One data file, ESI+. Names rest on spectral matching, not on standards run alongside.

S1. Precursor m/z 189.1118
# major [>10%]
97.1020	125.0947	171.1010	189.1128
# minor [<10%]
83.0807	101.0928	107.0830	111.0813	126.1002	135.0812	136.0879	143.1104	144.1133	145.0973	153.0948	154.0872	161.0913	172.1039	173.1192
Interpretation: [M+H]+ of Azelaic acid (C9H16O4); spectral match. O=C(O)CCCCCCCC(=O)O In shorthand, FA 9:1;O2. Compound class: Lipids and lipid-like molecules / Fatty Acyls. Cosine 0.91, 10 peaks. tR 3.1 min.
Assigned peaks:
- 189.1128 C9H17O4+ precursor
- 171.1010 C9H15O3+ loss of H2O
- 135.0812 C9H11O+ loss of 3 H2O
- 125.0947 C8H13O+ loss of CH2O2 + H2O
- 97.1020 C7H13+ loss of C2H4O4

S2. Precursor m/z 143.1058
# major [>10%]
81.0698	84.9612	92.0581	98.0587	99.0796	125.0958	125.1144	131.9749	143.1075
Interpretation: Ion C8H15O2+, likely [M+H]+ of C8H14O2; structure open. tR 1.5 min.
Chance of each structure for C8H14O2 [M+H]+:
- CCCC1CCCC(=O)O1: 0.27
- 2,3a-dimethyl-4,5,6,6a-tetrahydrocyclopenta[d][1,3]dioxole, CC1OC2CCCC2(C)O1: 0.08
- 1-(2-methyloxolan-2-yl)propan-1-one, CCC(=O)C1(C)CCCO1: 0.06
- other: 0.59
Assigned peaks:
- 143.1075 C8H15O2+ precursor
- 125.0958 C8H13O+ loss of H2O
- 99.0796 C6H11O+ loss of C2H4O
- 81.0698 C6H9+ loss of C2H6O2

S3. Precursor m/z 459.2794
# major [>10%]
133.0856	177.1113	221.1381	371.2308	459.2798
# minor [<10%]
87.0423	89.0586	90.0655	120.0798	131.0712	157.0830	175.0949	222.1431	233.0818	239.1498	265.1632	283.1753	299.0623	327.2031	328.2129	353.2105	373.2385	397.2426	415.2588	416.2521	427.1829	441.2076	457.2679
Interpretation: Formula C20H42O11, ion [M+H]+. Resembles decaethylene glycol (C(COCCOCCOCCOCCOCCOCCOCCO)OCCOCCO) but not peak for peak; possibly an isomer. Belongs to Organic oxygen compounds > Organooxygen compounds. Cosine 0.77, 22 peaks. tR 2.7 min.
Assigned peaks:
- 459.2798 C20H43O11+ precursor
- 397.2426 C18H37O9+ loss of C2H6O2
- 327.2031 C14H31O8+
- 283.1753 C12H27O7+
- 265.1632 C12H25O6+
- 239.1498 C10H23O6+
- 221.1381 C10H21O5+
- 177.1113 C8H17O4+
- 175.0949 C8H15O4+
- 133.0856 C6H13O3+
- 131.0712 C6H11O3+
- 89.0586 C4H9O2+

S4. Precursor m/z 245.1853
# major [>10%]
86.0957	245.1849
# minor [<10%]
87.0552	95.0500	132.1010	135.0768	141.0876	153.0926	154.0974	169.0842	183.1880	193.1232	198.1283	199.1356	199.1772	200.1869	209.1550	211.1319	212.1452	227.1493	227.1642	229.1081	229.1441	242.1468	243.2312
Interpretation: Ion C12H25N2O3+, likely [M+H]+ of C12H24N2O3; structure open. Likely class: Carboxylic acids and derivatives. tR 2.4 min.
Chance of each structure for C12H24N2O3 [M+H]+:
- Leucylleucine, CC(C)CC(N)C(=O)NC(CC(C)C)C(=O)O: 0.09
- H-Leu-Ile-OH, CCC(C)C(NC(=O)C(N)CC(C)C)C(=O)O: 0.06
- other: 0.85
Assigned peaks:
- 245.1849 C12H25N2O3+ precursor
- 135.0768 C4H11N2O3+
- 132.1010 C6H14NO2+
- 95.0500 C6H7O+
- 86.0957 C5H12N+

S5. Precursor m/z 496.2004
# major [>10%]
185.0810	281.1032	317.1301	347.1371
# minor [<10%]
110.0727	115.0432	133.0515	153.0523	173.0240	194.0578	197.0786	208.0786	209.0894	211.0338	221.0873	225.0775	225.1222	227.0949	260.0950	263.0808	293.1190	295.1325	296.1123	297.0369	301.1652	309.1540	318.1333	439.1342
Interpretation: Ion formula C20H34NO13+; adduct and structure open. tR 2.2 min.
Assigned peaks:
- 309.1540 C13H25O8+
- 301.1652 C15H25O6+
- 260.0950 C7H18NO9+
- 185.0810 C9H13O4+

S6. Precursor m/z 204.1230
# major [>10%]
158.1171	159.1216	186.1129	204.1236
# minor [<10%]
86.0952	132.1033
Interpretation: Ion formula C9H18NO4+; adduct and structure open. Likely class: Carboxylic acids and derivatives. tR 2.6 min.
Assigned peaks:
- 204.1236 C9H18NO4+ precursor
- 186.1129 C9H16NO3+ loss of H2O
- 158.1171 C8H16NO2+ loss of CH2O2
- 86.0952 C5H12N+

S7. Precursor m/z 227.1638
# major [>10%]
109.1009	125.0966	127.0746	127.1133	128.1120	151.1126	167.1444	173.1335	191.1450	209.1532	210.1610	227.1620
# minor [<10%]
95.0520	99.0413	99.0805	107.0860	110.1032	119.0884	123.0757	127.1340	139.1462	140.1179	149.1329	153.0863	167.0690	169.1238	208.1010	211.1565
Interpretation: Ion C13H23O3+, likely [M+H]+ of C13H22O3; structure open. tR 3.0 min.
Assigned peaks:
- 227.1620 C13H23O3+ precursor
- 209.1532 C13H21O2+ loss of H2O
- 173.1335 C13H17+ loss of 3 H2O
- 151.1126 C10H15O+ loss of C3H8O2
- 149.1329 C11H17+ loss of C2H6O3
- 127.0746 C7H11O2+
- 125.0966 C8H13O+
- 109.1009 C8H13+
- 107.0860 C8H11+
- 99.0805 C6H11O+

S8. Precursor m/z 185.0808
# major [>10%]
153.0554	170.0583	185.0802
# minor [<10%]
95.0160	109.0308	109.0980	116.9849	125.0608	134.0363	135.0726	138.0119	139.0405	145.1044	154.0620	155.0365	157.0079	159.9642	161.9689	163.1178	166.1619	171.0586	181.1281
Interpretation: Ion C9H13O4+, likely [M+H]+ of C9H12O4; structure open. tR 2.7 min.
Chance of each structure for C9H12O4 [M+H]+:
- ubiquinol-0, COc1c(O)cc(C)c(O)c1OC: 0.17
- 2,4,5-trimethoxyphenol, COc1cc(OC)c(OC)cc1O: 0.11
- 2,3,5-trimethoxyphenol, COc1cc(O)c(OC)c(OC)c1: 0.06
- 3,4,5-Trimethoxyphenol, COc1cc(O)cc(OC)c1OC: 0.05
- other: 0.61
Assigned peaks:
- 185.0802 C9H13O4+ precursor
- 153.0554 C8H9O3+ loss of CH4O
- 125.0608 C7H9O2+ loss of C2H4O2

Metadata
Sample origin: Homo sapiens
MS platform: maXis
Preparation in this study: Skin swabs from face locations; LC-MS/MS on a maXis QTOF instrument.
Material: facial skin swab
Treatment: no cleanser (washout, water only)
Time: end of washout, week 4
Dataset: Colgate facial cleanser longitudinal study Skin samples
